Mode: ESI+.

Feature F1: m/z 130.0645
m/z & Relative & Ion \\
50.0138 & 32 &  \\
51.0223 & 100 & C4H3+ loss of C5H5N \\
52.0254 & 5 &  \\
61.0043 & 3 &  \\
63.0214 & 4 & C5H3+ loss of C4H5N \\
74.0121 & 6 &  \\
75.0204 & 11 &  \\
90.0372 & 3 &  \\
ID: Neutral formula C9H7N ([M+H]+); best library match Quinoline, SMILES c1ccc2ncccc2c1. RT = 1.4 min

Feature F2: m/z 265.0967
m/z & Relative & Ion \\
51.0218 & 21 & C4H3+ \\
89.0391 & 19 & C7H5+ \\
113.0374 & 49 & C9H5+ \\
114.0342 & 34 &  \\
115.0535 & 30 & C9H7+ \\
128.0463 & 20 &  \\
140.0478 & 83 & C10H6N+ \\
141.0524 & 28 &  \\
150.0560 & 17 & C8H8NO2+ \\
151.0534 & 22 & C12H7+ \\
152.0608 & 30 &  \\
168.0668 & 16 &  \\
178.0606 & 41 &  \\
205.0736 & 100 & C14H9N2+ loss of C2H4O2 \\
206.0766 & 27 &  \\
217.0736 & 23 & C15H9N2+ loss of CH4O2 \\
218.0784 & 30 &  \\
219.0860 & 25 &  \\
ID: Ion C16H13N2O2+, likely [M+H]+ of C16H12N2O2; structure open. RT = 1.3 min

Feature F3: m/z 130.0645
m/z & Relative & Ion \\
50.0148 & 57 &  \\
51.0227 & 100 & C4H3+ loss of C5H5N \\
52.0181 & 3 &  \\
52.0298 & 3 &  \\
61.0081 & 6 &  \\
63.0236 & 7 & C5H3+ loss of C4H5N \\
63.9248 & 6 &  \\
64.0312 & 5 &  \\
74.0128 & 17 &  \\
75.0117 & 3 &  \\
76.0277 & 5 &  \\
77.0373 & 14 & C6H5+ phenyl \\
78.0423 & 10 &  \\
104.0502 & 6 &  \\
ID: [M+H]+, C9H7N, c1ccc2ncccc2c1, Quinoline [level 2]. RT = 1.3 min

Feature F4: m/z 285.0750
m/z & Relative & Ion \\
51.0213 & 22 & C4H3+ \\
55.0168 & 28 & C3H3O+ \\
65.0388 & 35 & C5H5+ \\
79.0178 & 23 & C5H3O+ \\
81.0312 & 18 &  \\
89.0375 & 100 & C7H5+ \\
90.0446 & 22 &  \\
91.0512 & 50 &  \\
96.0211 & 45 &  \\
105.0328 & 30 & C7H5O+ \\
115.0548 & 68 & C9H7+ \\
118.0403 & 79 &  \\
119.0426 & 20 &  \\
127.0545 & 22 & C10H7+ \\
128.0605 & 41 &  \\
131.0484 & 21 & C9H7O+ \\
139.0541 & 81 & C11H7+ \\
157.0634 & 33 & C11H9O+ \\
ID: Ion C16H13O5+, likely [M+H]+ of C16H12O5; structure open. RT = 1.5 min.
Structure candidates for C16H12O5 [M+H]+, most likely first: Glycitein, COc1cc2c(=O)c(-c3ccc(O)cc3)coc2cc1O (0.27) | something else (0.73)

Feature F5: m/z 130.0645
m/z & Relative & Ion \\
50.0149 & 47 &  \\
51.0224 & 100 & C4H3+ loss of C5H5N \\
53.9365 & 4 &  \\
55.9339 & 2 &  \\
62.0166 & 9 &  \\
73.0042 & 11 &  \\
74.0155 & 13 &  \\
75.0116 & 6 &  \\
76.0236 & 1 &  \\
77.0381 & 3 & C6H5+ loss of C3H3N \\
87.0196 & 7 &  \\
ID: [M+H]+ of C9H7N. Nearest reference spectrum Quinoline, c1ccc2ncccc2c1; the fit is partial, so an isomer is as likely. RT = 1.4 min

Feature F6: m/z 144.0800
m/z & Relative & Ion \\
50.0136 & 21 &  \\
51.0231 & 39 & C4H3+ loss of C6H7N \\
52.0178 & 10 & C3H2N+ loss of C7H8 \\
52.0277 & 12 &  \\
62.0147 & 9 &  \\
63.0227 & 100 & C5H3+ loss of C5H7N \\
64.0284 & 14 &  \\
65.0381 & 59 & C5H5+ loss of C5H5N \\
66.0408 & 5 &  \\
67.0477 & 5 &  \\
74.0137 & 15 &  \\
75.0238 & 17 &  \\
76.0268 & 4 &  \\
77.0375 & 17 & C6H5+ loss of C4H5N \\
89.0378 & 54 & C7H5+ loss of C3H5N \\
90.0430 & 8 &  \\
115.0532 & 19 & C9H7+ loss of CH3N \\
117.0581 & 4 &  \\
ID: Composition C10H10N+; not identified further. RT = 1.4 min

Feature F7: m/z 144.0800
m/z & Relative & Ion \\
50.0157 & 9 &  \\
51.0230 & 100 & C4H3+ loss of C6H7N \\
52.0267 & 28 &  \\
62.0156 & 19 &  \\
63.0236 & 96 & C5H3+ loss of C5H7N \\
64.0248 & 6 &  \\
65.0401 & 31 &  \\
73.0066 & 6 &  \\
76.0302 & 9 &  \\
77.0387 & 14 & C6H5+ loss of C4H5N \\
78.0446 & 6 &  \\
86.0142 & 7 &  \\
88.0320 & 4 &  \\
89.0385 & 64 & C7H5+ loss of C3H5N \\
90.0334 & 23 & C6H4N+ loss of C4H6 \\
91.0502 & 10 &  \\
103.0403 & 5 &  \\
115.0528 & 24 & C9H7+ loss of CH3N \\
ID: Composition C10H10N+; not identified further. RT = 1.4 min

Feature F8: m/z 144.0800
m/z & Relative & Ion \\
51.0229 & 69 & C4H3+ loss of C6H7N \\
52.0295 & 12 &  \\
62.0140 & 6 &  \\
63.0221 & 100 & C5H3+ loss of C5H7N \\
64.0285 & 21 &  \\
65.0383 & 66 & C5H5+ loss of C5H5N \\
74.0147 & 22 &  \\
75.0199 & 7 &  \\
76.0279 & 9 &  \\
77.0380 & 10 & C6H5+ loss of C4H5N \\
87.0200 & 6 &  \\
89.0379 & 91 & C7H5+ loss of C3H5N \\
90.0389 & 17 &  \\
91.0453 & 5 &  \\
114.0478 & 7 &  \\
115.0489 & 13 &  \\
116.0476 & 5 & C8H6N+ loss of C2H4 \\
128.0611 & 6 &  \\
ID: Composition C10H10N+; not identified further. Likely class: Quinolines and derivatives. RT = 1.4 min

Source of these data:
Organism or sample type: Antarctic bacteria
Mass spectrometer: Agilent QTOF
Preparation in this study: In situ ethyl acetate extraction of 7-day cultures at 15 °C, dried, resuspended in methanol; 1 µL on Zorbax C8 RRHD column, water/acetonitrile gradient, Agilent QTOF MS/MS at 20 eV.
Sample metadata: medium: IMA
Title: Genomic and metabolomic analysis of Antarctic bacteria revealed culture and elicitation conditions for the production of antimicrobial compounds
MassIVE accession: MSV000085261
